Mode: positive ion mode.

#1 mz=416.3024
mz: 85.0280, int: 34 C4H5O2+
mz: 95.0852, int: 11 C7H11+
mz: 97.0648, int: 12 C6H9O+
mz: 107.0847, int: 14 C8H11+
mz: 109.1013, int: 12 C8H13+
mz: 111.0814, int: 11 C7H11O+
mz: 119.0878, int: 9
mz: 121.1019, int: 12 C9H13+
mz: 123.0812, int: 10 C8H11O+
mz: 123.1181, int: 18 C9H15+
mz: 125.0965, int: 19 C8H13O+
mz: 135.0813, int: 11 C9H11O+
mz: 135.1160, int: 14 C10H15+
mz: 144.1027, int: 18 C7H14NO2+
mz: 147.1165, int: 10 C11H15+
mz: 149.1343, int: 19 C11H17+
mz: 153.0930, int: 16 C9H13O2+
mz: 159.1162, int: 12 C12H15+
mz: 167.1104, int: 9
mz: 171.1040, int: 15
mz: 209.1187, int: 10 C12H17O3+
mz: 237.1838, int: 13 C15H25O2+
mz: 241.1426, int: 12 C13H21O4+
mz: 339.2235, int: 9
mz: 398.2962, int: 11
mz: 414.2008, int: 12
mz: 414.2867, int: 54
mz: 416.3033, int: 100 C22H42NO6+ (precursor)
Call: Lipid: CAR 15:1;O2 (C22H41NO6, [M+H]+). The places of the oxygens and of any double bond are not determined. RT = 3.9 min

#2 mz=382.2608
mz: 91.0545, int: 2 C7H7+
mz: 93.0698, int: 3 C7H9+
mz: 95.0850, int: 3 C7H11+
mz: 105.0700, int: 5 C8H9+
mz: 107.0853, int: 3 C8H11+
mz: 109.0656, int: 3 C7H9O+
mz: 109.1022, int: 5 C8H13+
mz: 125.0967, int: 3 C8H13O+
mz: 133.1018, int: 8 C10H13+
mz: 135.1176, int: 3 C10H15+
mz: 145.1003, int: 3 C11H13+
mz: 147.0798, int: 3 C10H11O+
mz: 147.1184, int: 2 C11H15+
mz: 149.0614, int: 5 C9H9O2+
mz: 149.0958, int: 6 C10H13O+
mz: 151.1136, int: 3 C10H15O+
mz: 159.1170, int: 4 C12H15+
mz: 165.0899, int: 3 C10H13O2+
mz: 179.1315, int: 6
mz: 241.1946, int: 7 C18H25+
mz: 262.2188, int: 5 C17H28NO+
mz: 290.2137, int: 58 C18H28NO2+
mz: 291.2166, int: 12
mz: 308.2232, int: 13 C18H30NO3+
mz: 309.2218, int: 3
mz: 364.2478, int: 3 C21H34NO4+
mz: 380.2155, int: 3
mz: 382.2610, int: 100 C21H36NO5+ (precursor)
Call: Ion formula probably C21H36NO5+. RT = 4.1 min.
Structure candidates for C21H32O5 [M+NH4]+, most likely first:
  C=C1CCC2C(C)(CO)C(O)CCC2(C)C1CC=C1C(=O)OCC1OC: 0.13
  C=C1CCC2C(C)(CO)C(O)CCC2(C)C1CC(OC)C1=CCOC1=O: 0.04
  C=C1CCC2C(C)(CO)C(O)CCC2(C)C1CC=C1CC(OC)OC1=O: 0.03
  not listed: 0.80

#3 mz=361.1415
mz: 105.0341, int: 40 C7H5O+
mz: 121.0660, int: 6 C8H9O+
mz: 151.0763, int: 6 C9H11O2+
mz: 161.0606, int: 7 C10H9O2+
mz: 163.0763, int: 52 C10H11O2+
mz: 164.0792, int: 12
mz: 181.0511, int: 24 C9H9O4+
mz: 199.0871, int: 6 C12H11N2O+
mz: 199.1238, int: 20 C13H15N2+
mz: 200.0952, int: 21
mz: 201.1004, int: 8
mz: 213.1034, int: 18 C13H13N2O+
mz: 214.1110, int: 8
mz: 227.1197, int: 20 C14H15N2O+
mz: 228.0897, int: 10
mz: 241.0975, int: 17 C14H13N2O2+
mz: 255.1155, int: 50 C15H15N2O2+
mz: 256.1198, int: 10
mz: 271.1092, int: 6 C15H15N2O3+
mz: 273.1248, int: 100 C15H17N2O3+
mz: 274.1301, int: 18
mz: 283.1095, int: 33 C16H15N2O3+
mz: 284.1117, int: 6
mz: 301.1195, int: 47 C16H17N2O4+
mz: 302.1232, int: 9
mz: 315.1324, int: 6 C17H19N2O4+
mz: 333.1418, int: 6
mz: 361.1392, int: 8 C18H21N2O6+ (precursor)
Call: Ion formula probably C18H21N2O6+. RT = 3.2 min.
Structure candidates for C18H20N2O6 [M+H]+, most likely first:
  Cc1c(C=O)[nH]c(-c2[nH]c(C=O)c(C)c2CCC(=O)O)c1CCC(=O)O (in silico): 0.11
  not listed: 0.89

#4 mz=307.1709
mz: 81.0714, int: 5 C6H9+
mz: 93.0709, int: 6 C7H9+
mz: 97.0652, int: 6 C6H9O+
mz: 99.0437, int: 6 C5H7O2+
mz: 105.0720, int: 8
mz: 107.0495, int: 69 C7H7O+
mz: 107.0863, int: 6 C8H11+
mz: 108.0517, int: 5
mz: 109.1019, int: 6 C8H13+
mz: 121.0655, int: 5 C8H9O+
mz: 121.1013, int: 5 C9H13+
mz: 131.0496, int: 100 C9H7O+
mz: 131.0874, int: 7 C10H11+
mz: 133.0655, int: 26 C9H9O+
mz: 135.0809, int: 9 C9H11O+
mz: 145.1029, int: 8 C11H13+
mz: 147.0811, int: 22 C10H11O+
mz: 147.1183, int: 13 C11H15+
mz: 148.0767, int: 5
mz: 157.0667, int: 6 C11H9O+
mz: 157.1037, int: 5
mz: 159.0811, int: 20 C11H11O+
mz: 161.0948, int: 6
mz: 165.0899, int: 5 C10H13O2+
mz: 171.0828, int: 7
mz: 173.0966, int: 28 C12H13O+
mz: 174.0996, int: 5
mz: 187.1133, int: 13 C13H15O+
Call: Ion formula C21H23O2+; adduct and structure open. May be an in-source fragment. RT = 4.1 min

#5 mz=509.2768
mz: 109.0647, int: 13 C7H9O+
mz: 121.1022, int: 16 C9H13+
mz: 125.0974, int: 18 C8H13O+
mz: 126.0231, int: 24
mz: 133.1006, int: 22 C10H13+
mz: 135.1190, int: 18
mz: 145.1008, int: 25 C11H13+
mz: 147.1161, int: 16 C11H15+
mz: 159.1158, int: 18 C12H15+
mz: 161.1342, int: 14 C12H17+
mz: 163.1113, int: 13 C11H15O+
mz: 173.1340, int: 18 C13H17+
mz: 175.1143, int: 14
mz: 225.1651, int: 13 C17H21+
mz: 227.1395, int: 17
mz: 239.1798, int: 18 C18H23+
mz: 241.1607, int: 13 C17H21O+
mz: 255.2114, int: 24 C19H27+
mz: 279.2095, int: 20 C21H27+
mz: 297.2236, int: 99 C21H29O+
mz: 298.2227, int: 27
mz: 315.2335, int: 100 C21H31O2+
mz: 316.2373, int: 17
mz: 335.2379, int: 18 C24H31O+
mz: 396.3262, int: 19
mz: 410.3064, int: 16
mz: 506.2598, int: 20
mz: 507.2581, int: 23
Call: Ion formula C27H41O9+; adduct and structure open. Class: Steroids and steroid derivatives. RT = 4.3 min

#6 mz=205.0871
mz: 91.0536, int: 15 C7H7+
mz: 93.0702, int: 9 C7H9+
mz: 102.0476, int: 29
mz: 103.0535, int: 8
mz: 105.0455, int: 7
mz: 105.0708, int: 11 C8H9+
mz: 107.0849, int: 6 C8H11+
mz: 115.0542, int: 100 C9H7+
mz: 116.0595, int: 6
mz: 117.0704, int: 29 C9H9+
mz: 121.0675, int: 7
mz: 125.0952, int: 7
mz: 130.0415, int: 18
mz: 131.0485, int: 7 C9H7O+
mz: 135.0825, int: 8
mz: 143.0496, int: 9 C10H7O+
mz: 145.0657, int: 56 C10H9O+
mz: 147.0450, int: 49 C9H7O2+
mz: 149.0963, int: 13 C10H13O+
mz: 150.1051, int: 8
mz: 155.0607, int: 40
mz: 160.0509, int: 9
mz: 161.0595, int: 8 C10H9O2+
mz: 171.0350, int: 10
mz: 173.0572, int: 10
mz: 175.0400, int: 24 C10H7O3+
mz: 189.0450, int: 13
mz: 190.0654, int: 24
Call: Ion formula C12H13O3+; adduct and structure open. RT = 3.5 min

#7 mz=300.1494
mz: 81.0692, int: 1
mz: 84.0816, int: 1
mz: 99.0447, int: 2
mz: 102.0912, int: 5
mz: 123.1177, int: 4
mz: 125.0609, int: 1
mz: 140.9987, int: 1
mz: 145.0505, int: 3
mz: 156.0236, int: 2
mz: 159.0675, int: 2
mz: 168.0094, int: 1
mz: 183.0331, int: 11 C8H8ClN2O+
mz: 184.0174, int: 67 C8H7ClNO2+ (piece *C(=O)c1cc(Cl)c(N)cc1OC)
mz: 185.0241, int: 6
mz: 186.0147, int: 18
mz: 202.1088, int: 5
mz: 212.0359, int: 12
mz: 213.0413, int: 2
mz: 214.0340, int: 4
mz: 216.1242, int: 3
mz: 227.0596, int: 100 C10H12ClN2O2+ (piece *CCNC(=O)c1cc(Cl)c(N)cc1OC)
mz: 228.0629, int: 10
mz: 229.0571, int: 27
mz: 230.0603, int: 1
mz: 231.0554, int: 3
mz: 249.0659, int: 2
mz: 300.1474, int: 2 C14H23ClN3O2+ (precursor)
Call: [M+H]+ of Metoclopramide (C14H22ClN3O2); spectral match. CCN(CC)CCNC(=O)c1cc(Cl)c(N)cc1OC Regioisomers cannot be ruled out by MS2. (Benzenoids > Benzene and substituted derivatives). RT = 3.0 min

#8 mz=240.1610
mz: 81.0707, int: 4 C6H9+
mz: 84.0445, int: 16 C4H6NO+
mz: 86.0592, int: 6 C4H8NO+
mz: 87.0445, int: 12 C4H7O2+
mz: 91.0522, int: 3
mz: 95.0850, int: 8 C7H11+
mz: 98.0607, int: 8 C5H8NO+
mz: 105.0325, int: 11 C7H5O+
mz: 105.0703, int: 5 C8H9+
mz: 107.0851, int: 7 C8H11+
mz: 109.1001, int: 7 C8H13+
mz: 119.0860, int: 4 C9H11+
mz: 124.0775, int: 7 C7H10NO+
mz: 126.1283, int: 4
mz: 137.0955, int: 9 C9H13O+
mz: 138.0928, int: 8 C8H12NO+
mz: 150.0919, int: 3
mz: 152.0692, int: 3
mz: 154.1239, int: 100 C9H16NO+
mz: 155.1267, int: 8
mz: 166.0874, int: 30 C9H12NO2+
mz: 166.1250, int: 16
mz: 178.1612, int: 3
mz: 194.1547, int: 35 C12H20NO+
mz: 212.1677, int: 4
mz: 222.1511, int: 33 C13H20NO2+
mz: 223.1546, int: 3
mz: 240.1631, int: 5
Call: Ion C13H22NO3+, likely [M+H]+ of C13H21NO3; structure open. RT = 3.9 min

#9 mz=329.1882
mz: 85.0287, int: 3
mz: 91.0543, int: 27 C7H7+
mz: 105.0333, int: 9
mz: 107.0500, int: 4
mz: 107.0850, int: 3
mz: 109.0655, int: 2
mz: 123.0805, int: 2
mz: 125.0604, int: 3
mz: 125.0957, int: 3
mz: 133.1021, int: 4 C10H13+
mz: 134.0612, int: 4 C8H8NO+
mz: 137.0974, int: 2
mz: 149.0605, int: 37
mz: 153.0918, int: 2
mz: 162.0557, int: 100 C9H8NO2+
mz: 163.0595, int: 8
mz: 163.1137, int: 3
mz: 164.0719, int: 5 C9H10NO2+
mz: 165.0562, int: 4 C9H9O3+
mz: 167.1103, int: 4
mz: 179.0839, int: 6
mz: 180.0654, int: 3 C9H10NO3+
mz: 190.0869, int: 6 C11H12NO2+
mz: 207.1139, int: 5 C11H15N2O2+
mz: 294.1514, int: 17 C19H20NO2+
mz: 295.1546, int: 3
mz: 300.1738, int: 6
mz: 311.1786, int: 10 C19H23N2O2+
Call: [M+H]+ of C19H24N2O3. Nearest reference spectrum labetalol, CC(CCc1ccccc1)NCC(O)c1ccc(O)c(C(N)=O)c1; the fit is partial, so an isomer is as likely. Compound class: Benzenoids / Benzene and substituted derivatives. RT = 3.8 min

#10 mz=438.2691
mz: 95.0863, int: 14 C7H11+
mz: 109.1014, int: 17 C8H13+
mz: 121.1017, int: 15 C9H13+
mz: 125.0979, int: 15 C8H13O+
mz: 133.1017, int: 30 C10H13+
mz: 135.1177, int: 18 C10H15+
mz: 145.1028, int: 26 C11H13+
mz: 147.1176, int: 24 C11H15+
mz: 149.1326, int: 19 C11H17+
mz: 157.1025, int: 21 C12H13+
mz: 159.1177, int: 28 C12H15+
mz: 161.1335, int: 18 C12H17+
mz: 163.1145, int: 15 C8H19OS+
mz: 171.1159, int: 26 C13H15+
mz: 173.1329, int: 20 C13H17+
mz: 185.1327, int: 25 C14H17+
mz: 197.1342, int: 10 C15H17+
mz: 211.1488, int: 17 C16H19+
mz: 213.1649, int: 20 C16H21+
mz: 225.1672, int: 13 C14H25S+
mz: 245.1403, int: 12
mz: 281.2274, int: 100 C21H29+
mz: 282.2315, int: 18
mz: 299.2381, int: 29
mz: 339.2819, int: 14
mz: 420.2617, int: 17 C24H38NO3S+
mz: 435.2374, int: 37
mz: 436.2408, int: 26
Call: Ion C24H40NO4S+, likely [M+H]+ of C24H39NO4S; structure open. Class: Steroids and steroid derivatives. RT = 4.1 min

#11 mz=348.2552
mz: 95.0858, int: 4 C7H11+
mz: 107.0855, int: 7 C8H11+
mz: 119.0865, int: 4 C9H11+
mz: 125.0604, int: 6 C7H9O2+
mz: 125.0975, int: 4 C8H13O+
mz: 133.1034, int: 6
mz: 137.0608, int: 5 C8H9O2+
mz: 137.0975, int: 4 C9H13O+
mz: 145.1024, int: 11 C11H13+
mz: 147.1177, int: 10 C11H15+
mz: 149.0988, int: 4
mz: 153.0919, int: 8 C9H13O2+
mz: 157.1025, int: 4 C12H13+
mz: 159.1186, int: 9 C12H15+
mz: 163.1101, int: 6
mz: 169.1017, int: 3 C13H13+
mz: 171.1176, int: 7 C13H15+
mz: 173.1331, int: 5 C13H17+
mz: 209.1189, int: 9 C12H17O3+
mz: 211.1473, int: 4
mz: 213.1625, int: 4 C16H21+
mz: 233.1568, int: 3
mz: 253.1977, int: 5 C19H25+
mz: 295.2032, int: 5
mz: 330.2448, int: 25 C21H32NO2+
mz: 331.2496, int: 4
mz: 333.1704, int: 3
mz: 348.2548, int: 100 C21H34NO3+ (precursor)
Call: Ion formula C21H34NO3+; adduct and structure open. Class: Steroids and steroid derivatives. RT = 3.7 min

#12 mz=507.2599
mz: 121.0645, int: 6 C8H9O+
mz: 135.1177, int: 5 C10H15+
mz: 145.1012, int: 7 C11H13+
mz: 147.1171, int: 5 C11H15+
mz: 159.1178, int: 6 C12H15+
mz: 161.0976, int: 5 C11H13O+
mz: 161.1348, int: 5
mz: 171.1172, int: 9 C13H15+
mz: 185.1327, int: 12 C14H17+
mz: 187.1498, int: 5 C14H19+
mz: 189.1284, int: 5 C13H17O+
mz: 211.1497, int: 13 C16H19+
mz: 225.1656, int: 7 C17H21+
mz: 229.1602, int: 27 C16H21O+
mz: 237.1653, int: 5 C18H21+
mz: 243.1761, int: 16 C17H23O+
mz: 253.1963, int: 18 C19H25+
mz: 255.1756, int: 16 C18H23O+
mz: 269.1907, int: 21 C19H25O+
mz: 270.1952, int: 6
mz: 271.2071, int: 37 C19H27O+
mz: 272.2111, int: 10
mz: 295.2065, int: 53 C21H27O+
mz: 296.2112, int: 14
mz: 313.2177, int: 100 C21H29O2+
mz: 314.2211, int: 27
mz: 331.2282, int: 94 C21H31O3+
mz: 332.2318, int: 27
Call: Ion C27H39O9+, likely [M+H]+ of C27H38O9; structure open. Class: Steroids and steroid derivatives. RT = 4.4 min.
Structure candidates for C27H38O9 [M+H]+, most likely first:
  11-Hydroxyprogesterone 11-glucuronide, CC(=O)C1CCC2C3CCC4=CC(=O)CCC4(C)C3C(OC3OC(C(=O)O)C(O)C(O)C3O)CC12C: 0.47
  CC(=O)C1(OC2OC(C(=O)O)C(O)C(O)C2O)CCC2C3CCC4=CC(=O)CCC4(C)C3CCC21C (in silico): 0.03
  not listed: 0.50

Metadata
Sample origin: Homo sapiens
MS platform: maXis
Preparation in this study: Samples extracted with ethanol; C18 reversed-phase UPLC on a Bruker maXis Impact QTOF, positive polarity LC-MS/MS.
Material: feces
Method: C18 RP-UPLC maXis Impact positive mode
Clinical group: healthy late preterm infant
Tags: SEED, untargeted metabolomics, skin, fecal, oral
